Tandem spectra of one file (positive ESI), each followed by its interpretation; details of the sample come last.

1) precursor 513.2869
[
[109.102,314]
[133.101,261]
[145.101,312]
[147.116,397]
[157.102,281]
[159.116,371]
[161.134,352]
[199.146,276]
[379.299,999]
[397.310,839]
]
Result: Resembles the [M+H-H2O]+ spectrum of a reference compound (CC(CCC(CCO)OS(=O)(=O)O)C1CCC2C3C(O)CC4CC(O)CCC4(C)C3CC(O)C12C, m/z 501.2881); the precursor differs by +C. (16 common, 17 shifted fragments) That gives C27H45O7S+. The formula is firmer than the structure. RT = 235 s.
Annotated peaks: 133.101: C10H13+; 145.101: C11H13+; 147.116: C11H15+; 157.102: C12H13+; 159.116: C12H15+; 161.134: C9H21S+; 199.146: C15H19+; 379.299: C24H43OS+; 397.310: C24H45O2S+

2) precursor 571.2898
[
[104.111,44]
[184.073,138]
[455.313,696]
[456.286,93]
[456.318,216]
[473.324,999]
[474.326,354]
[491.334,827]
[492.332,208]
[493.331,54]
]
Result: Likely formula C27H48O9S ([M+Na]+, ion C27H48NaO9S+). Likely class: Steroids and steroid derivatives. RT = 236 s.
Annotated peaks: 455.313: C24H48NaO4S+; 473.324: C27H46NaO5+ loss of H2O4S; 491.334: C27H48NaO6+ loss of SO3

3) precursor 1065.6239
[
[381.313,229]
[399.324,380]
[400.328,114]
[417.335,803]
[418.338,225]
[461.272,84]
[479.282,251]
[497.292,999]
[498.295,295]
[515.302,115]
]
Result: The ion is C54H97O16S2+. Likely class: Steroids and steroid derivatives. RT = 257 s.
Ranked candidates for C27H48O8S [2M+H]+: 5b-Cyprinol sulfate, CC(CCCC(CO)COS(=O)(=O)O)C1CCC2C3C(O)CC4CC(O)CCC4(C)C3CC(O)C12C (0.24); CC(CCCC(CO)COS(=O)(=O)O)C1CCC2C3C(O)CC4CC(O)CCC4(C)C3C(O)CC12C (0.07); CC(CCCC(C)(O)COS(=O)(=O)O)C1CCC2C3C(O)CC4CC(O)CCC4(C)C3CC(O)C12C (0.03); other (0.66)
Annotated peaks: 381.313: C27H41O+; 399.324: C27H43O2+; 417.335: C27H45O3+

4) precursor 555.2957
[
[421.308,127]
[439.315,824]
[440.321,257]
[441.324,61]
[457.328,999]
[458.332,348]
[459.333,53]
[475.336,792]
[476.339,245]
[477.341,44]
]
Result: The ion is C27H48NaO8S+. Likely class: Steroids and steroid derivatives. RT = 259 s.
Annotated peaks: 421.308: C24H46NaO2S+; 457.328: C27H46NaO4+ loss of H2O4S; 475.336: C27H48NaO5+ loss of SO3

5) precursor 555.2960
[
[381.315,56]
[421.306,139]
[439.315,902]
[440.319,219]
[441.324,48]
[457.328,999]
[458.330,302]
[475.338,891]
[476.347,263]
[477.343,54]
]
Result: The ion is C27H48NaO8S+. Likely class: Steroids and steroid derivatives. RT = 260 s.
Annotated peaks: 457.328: C27H46NaO4+ loss of H2O4S; 475.338: C27H48NaO5+ loss of SO3

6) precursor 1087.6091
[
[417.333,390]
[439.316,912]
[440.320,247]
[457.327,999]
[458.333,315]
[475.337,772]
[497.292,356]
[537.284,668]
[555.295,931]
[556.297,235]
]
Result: The ion is C54H96NaO16S2+. Likely class: Steroids and steroid derivatives. RT = 268 s

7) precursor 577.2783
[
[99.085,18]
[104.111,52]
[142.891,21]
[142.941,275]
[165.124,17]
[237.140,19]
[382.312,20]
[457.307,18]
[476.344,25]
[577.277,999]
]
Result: The ion is C29H46NaO8S+. Another ion of the same compound would help confirm this. RT = 271 s.
Annotated peaks: 142.941: C2NaO4S+; 165.124: C9H18NaO+; 577.277: precursor

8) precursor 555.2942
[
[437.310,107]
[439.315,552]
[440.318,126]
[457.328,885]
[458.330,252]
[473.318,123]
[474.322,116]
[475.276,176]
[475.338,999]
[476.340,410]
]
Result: Likely formula C27H48O8S ([M+Na]+, ion C27H48NaO8S+). Likely class: Steroids and steroid derivatives. RT = 291 s.
Annotated peaks: 457.328: C27H46NaO4+ loss of H2O4S; 475.338: C27H48NaO5+ loss of SO3

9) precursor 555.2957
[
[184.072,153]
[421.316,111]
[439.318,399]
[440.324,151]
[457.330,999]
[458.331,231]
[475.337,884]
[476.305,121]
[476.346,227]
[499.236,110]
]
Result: Likely formula C27H48O8S ([M+Na]+, ion C27H48NaO8S+). Likely class: Steroids and steroid derivatives. RT = 298 s.
Annotated peaks: 439.318: C24H48NaO3S+; 457.330: C27H46NaO4+ loss of H2O4S; 475.337: C27H48NaO5+ loss of SO3; 499.236: C23H40NaO8S+ loss of C4H8

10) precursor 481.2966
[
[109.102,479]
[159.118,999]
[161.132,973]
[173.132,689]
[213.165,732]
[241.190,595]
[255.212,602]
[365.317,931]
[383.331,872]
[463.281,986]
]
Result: Likely formula C27H48O7S ([M+H-2H2O]+, ion C27H45O5S+). Likely class: Steroids and steroid derivatives. RT = 301 s.
Ranked candidates for C27H48O7S [M+H-2H2O]+: CC(CCCC(C)C1CCC2C3C(O)CC4CC(O)CCC4(C)C3CC(O)C12C)COS(=O)(=O)O (in silico) (0.10); other (0.90)
Annotated peaks: 109.102: C8H13+; 159.118: C12H15+; 161.132: C12H17+; 173.132: C13H17+; 213.165: C16H21+; 383.331: C27H43O+ loss of H2O4S

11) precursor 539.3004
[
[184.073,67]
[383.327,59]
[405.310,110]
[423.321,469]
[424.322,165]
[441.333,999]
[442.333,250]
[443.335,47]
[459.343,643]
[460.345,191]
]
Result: Likely formula C27H48O7S ([M+Na]+, ion C27H48NaO7S+). Likely class: Steroids and steroid derivatives. RT = 322 s.
Ranked candidates for C27H48O7S [M+Na]+: CC(C)C(CCC(C)C1CC(O)C2C3CC(O)C4CC(O)CCC4(C)C3CCC12C)OS(=O)(=O)O (0.07); CC(C)C(CCC(C)C1CCC2C3C(O)CC4CC(O)CCC4(C)C3CC(O)C12C)OS(=O)(=O)O (in silico) (0.03); other (0.90)
Annotated peaks: 383.327: C25H44NaO+; 441.333: C27H46NaO3+ loss of H2O4S; 459.343: C27H48NaO4+ loss of SO3

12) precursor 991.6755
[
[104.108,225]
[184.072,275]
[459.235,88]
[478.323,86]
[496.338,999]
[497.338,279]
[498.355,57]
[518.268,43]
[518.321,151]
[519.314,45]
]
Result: The ion is C48H101N2O14P2+. Likely class: Glycerophospholipids. RT = 355 s.
Annotated peaks: 104.108: C5H14NO+; 184.072: C5H15NO4P+

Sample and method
Source given for the study: animalia
Acquired on: maXis
Preparation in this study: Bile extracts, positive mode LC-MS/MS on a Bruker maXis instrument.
Material: bile
Method: positive mode LC-MS/MS, maXis
Project: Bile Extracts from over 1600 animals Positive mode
Keywords: Bile Acids, Animals, Bile Salts
